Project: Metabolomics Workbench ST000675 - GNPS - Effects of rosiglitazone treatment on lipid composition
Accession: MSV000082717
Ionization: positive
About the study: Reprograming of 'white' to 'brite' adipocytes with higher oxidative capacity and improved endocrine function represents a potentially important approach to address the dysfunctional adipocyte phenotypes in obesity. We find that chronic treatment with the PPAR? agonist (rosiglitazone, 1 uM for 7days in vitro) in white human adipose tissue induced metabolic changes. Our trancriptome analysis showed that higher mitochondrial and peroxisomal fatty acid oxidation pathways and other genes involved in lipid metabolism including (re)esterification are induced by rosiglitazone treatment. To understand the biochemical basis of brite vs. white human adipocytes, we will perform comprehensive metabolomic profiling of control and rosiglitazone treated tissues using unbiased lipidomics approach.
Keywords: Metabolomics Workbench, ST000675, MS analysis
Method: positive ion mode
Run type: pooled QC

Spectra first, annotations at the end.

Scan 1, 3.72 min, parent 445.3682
big peaks, above 50% of base peak:
427.357 [C29H47O2+],445.367 [C29H49O3+ (precursor)]
mid-size peaks, 15-50%:
165.090 [C10H13O2+]
small peaks, below 15%:
167.073,175.913,203.052,205.121,217.122,362.244,409.337,427.289,428.363
Scan 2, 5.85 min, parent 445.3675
big peaks, above 50% of base peak:
445.368 [C29H49O3+ (precursor)]
mid-size peaks, 15-50%:
307.300 [C21H39O+]
small peaks, below 15%:
57.073,69.073,81.072,83.088,95.087 [C7H11+],97.103,107.086 [C8H11+],109.102 [C8H13+],121.102 [C9H13+],123.117 [C9H15+],135.117 [C10H15+],137.060 [C8H9O2+],139.076 [C8H11O2+],149.133 [C11H17+],151.076 [C9H11O2+],163.148 [C12H19+],165.055 [C9H9O3+],165.091 [C10H13O2+],177.167,193.086 [C11H13O3+],203.108 [C13H15O2+],217.121 [C14H17O2+],219.140 [C14H19O2+],221.116 [C13H17O3+],231.139 [C15H19O2+],289.290 [C21H37+],305.211 [C19H29O3+],375.290 [C24H39O3+],385.348 [C27H45O+],389.304 [C25H41O3+],399.365 [C28H47O+],409.346 [C29H45O+],417.373 [C28H49O2+],427.355 [C29H47O2+]
Scan 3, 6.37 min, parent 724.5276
big peaks, above 50% of base peak:
724.526 [C41H75NO7P+ (precursor)]
mid-size peaks, 15-50%:
335.259 [C21H35O3+]
small peaks, below 15%:
109.104,135.120,292.303,310.307,337.273 [C21H37O3+],339.290 [C21H39O3+],361.273 [C23H37O3+],362.251,363.293,364.270,388.262,390.279,458.276,464.324,575.504 [C37H67O4+],583.506 [C39H67O3+],591.495,706.520 [C41H73NO6P+],722.207
Scan 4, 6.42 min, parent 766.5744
big peaks, above 50% of base peak:
766.573 [C44H81NO7P+ (precursor)]
mid-size peaks, 15-50%:
184.073 [C5H15NO4P+],625.520
small peaks, below 15%:
125.000,339.290 [C21H39O3+],480.345,526.331 [C28H49NO6P+],580.539,581.542,764.118
Scan 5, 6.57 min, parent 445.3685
big peaks, above 50% of base peak:
445.368 [C29H49O3+ (precursor)]
mid-size peaks, 15-50%:
417.373 [C28H49O2+]
small peaks, below 15%:
81.071 [C6H9+],95.086 [C7H11+],135.116 [C10H15+],137.061 [C8H9O2+],139.075 [C8H11O2+],149.129,151.076 [C9H11O2+],163.147,165.091 [C10H13O2+],175.110,177.090,179.106 [C11H15O2+],189.127 [C13H17O+],193.126,203.151,207.135,221.149,235.167,249.179,263.206,277.215 [C18H29O2+],291.233 [C19H31O2+],305.216,305.248 [C20H33O2+],307.298 [C21H39O+],319.232,333.241 [C21H33O3+],385.351,399.341,399.362 [C28H47O+],403.361 [C27H47O2+],410.394,427.358 [C29H47O2+],428.396
Scan 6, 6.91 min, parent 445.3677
big peaks, above 50% of base peak:
445.370 [C29H49O3+ (precursor)]
small peaks, below 15%:
81.074,83.085 [C6H11+],93.070 [C7H9+],107.086 [C8H11+],111.082 [C7H11O+],121.102 [C9H13+],123.119,135.119,139.074 [C8H11O2+],149.133 [C11H17+],151.077,163.112 [C11H15O+],163.148 [C12H19+],165.054 [C9H9O3+],165.093 [C10H13O2+],175.113 [C12H15O+],181.089,191.181 [C14H23+],193.085 [C11H13O3+],217.126,219.140 [C14H19O2+],231.134,245.160,263.199 [C17H27O2+],287.195,289.291 [C21H37+],307.302 [C21H39O+],319.231,385.351,399.364 [C28H47O+],403.361,409.346 [C29H45O+],417.379,427.360 [C29H47O2+],428.369
Scan 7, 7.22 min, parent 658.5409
big peaks, above 50% of base peak:
658.544 [C41H72NO5+ (precursor)]
mid-size peaks, 15-50%:
337.275 [C21H37O3+],339.289 [C21H39O3+],623.503 [C41H67O4+],641.518 [C41H69O5+]
small peaks, below 15%:
117.072,119.089,131.085,133.103,147.117,159.115,161.135,171.119,185.133,199.148,201.164 [C15H21+],203.182,245.224,259.206,267.215,269.226 [C20H29+],285.219,285.233,287.238 [C20H31O+],311.260 [C19H35O3+],313.257,359.259 [C23H35O3+],361.276 [C23H37O3+],387.293 [C25H39O3+],430.379,590.520,593.372,599.505 [C39H67O4+],608.514,622.535,640.555
Scan 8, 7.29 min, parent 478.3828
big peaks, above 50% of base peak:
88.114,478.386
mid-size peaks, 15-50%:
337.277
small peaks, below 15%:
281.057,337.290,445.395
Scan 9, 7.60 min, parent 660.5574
big peaks, above 50% of base peak:
339.290 [C21H39O3+],625.519 [C41H69O4+],643.530 [C41H71O5+],660.556 [C41H74NO5+ (precursor)]
mid-size peaks, 15-50%:
287.236 [C20H31O+],313.272 [C19H37O3+],361.274 [C23H37O3+]
small peaks, below 15%:
133.102,201.166,203.179 [C15H23+],269.227 [C20H29+],295.244,387.290 [C25H39O3+]
Scan 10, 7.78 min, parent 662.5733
big peaks, above 50% of base peak:
339.290 [C21H39O3+],627.534 [C41H71O4+],645.544 [C41H73O5+],662.571 [C41H76NO5+ (precursor)]
mid-size peaks, 15-50%:
337.274 [C21H37O3+],363.290 [C23H39O3+],365.305 [C23H41O3+]
small peaks, below 15%:
271.241 [C20H31+],289.253 [C20H33O+],313.275,335.258 [C21H35O3+],367.321 [C23H43O3+],389.308,553.496
Scan 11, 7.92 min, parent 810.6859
big peaks, above 50% of base peak:
630.622 [C42H80NO2+],792.675 [C48H90NO7+]
mid-size peaks, 15-50%:
264.271 [C18H34N+],451.342 [C27H47O5+],477.358,479.382,537.415 [C32H57O6+],612.603,648.631 [C42H82NO3+],669.615 [C45H81O3+],775.636
small peaks, below 15%:
184.071,253.143,262.250,313.279,339.286,341.298,417.333,418.333,453.360 [C27H49O5+],493.397,509.381 [C30H53O6+],511.399 [C30H55O6+],519.406,537.361,550.475,575.506 [C37H67O4+],577.493,577.525,579.540 [C37H71O4+],605.552,612.550,614.625,625.523,733.585,793.650 [C48H89O8+]
Scan 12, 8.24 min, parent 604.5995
big peaks, above 50% of base peak:
604.603 [C40H78NO2+ (precursor)]
mid-size peaks, 15-50%:
264.267 [C18H34N+],586.595 [C40H76NO+]
small peaks, below 15%:
149.131,163.146,236.198,247.244,266.284 [C18H36N+],282.281 [C18H36NO+],284.292,340.357 [C22H46NO+],587.597,602.698

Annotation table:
1 (445.3682): Composition C29H49O3+; not identified further.
Candidates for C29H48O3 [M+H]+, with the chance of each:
Cc1c(C)c2c(c(C)c1O)CCC(C)(CCCC(C)CCCC(C)CCCC(C)C=O)O2 (in silico), p=0.09
CC(C)=CCCC(C)CCCC(C)CCCC(C)(O)CCC1=C(C)C(=O)C(C)=C(C)C1=O, p=0.03
something else, p=0.88
2 (445.3675): Composition C29H49O3+; not identified further.
3 (724.5276): Ion C41H75NO7P+, likely [M+H]+ of C41H74NO7P; structure open.
4 (766.5744): [M+H]+ of PC O-36:5, C44H80NO7P (rule-based lipid annotation).
5 (445.3685): Composition C29H49O3+; not identified further. Class: Prenol lipids.
6 (445.3677): Composition C29H49O3+; not identified further.
7 (658.5409): Level 3: DG 38:6 | C41H68O5 | [M+NH4]+.
8 (478.3828): Not annotated.
9 (660.5574): DG 38:5, C41H70O5, [M+NH4]+; diacylglycerol by its class-specific fragments. Sum composition; the individual chains are not resolved.
10 (662.5733): DG 18:1_20:3, C41H72O5, [M+NH4]+; diacylglycerol by its class-specific fragments.
11 (810.6859): [M+H]+ of HexCer 18:1;O2/24:1, C48H91NO8 (rule-based lipid annotation).
12 (604.5995): Head-group and chain ions give ceramide: Cer 18:1;O2/22:0, C40H79NO3, [M+H-H2O]+.
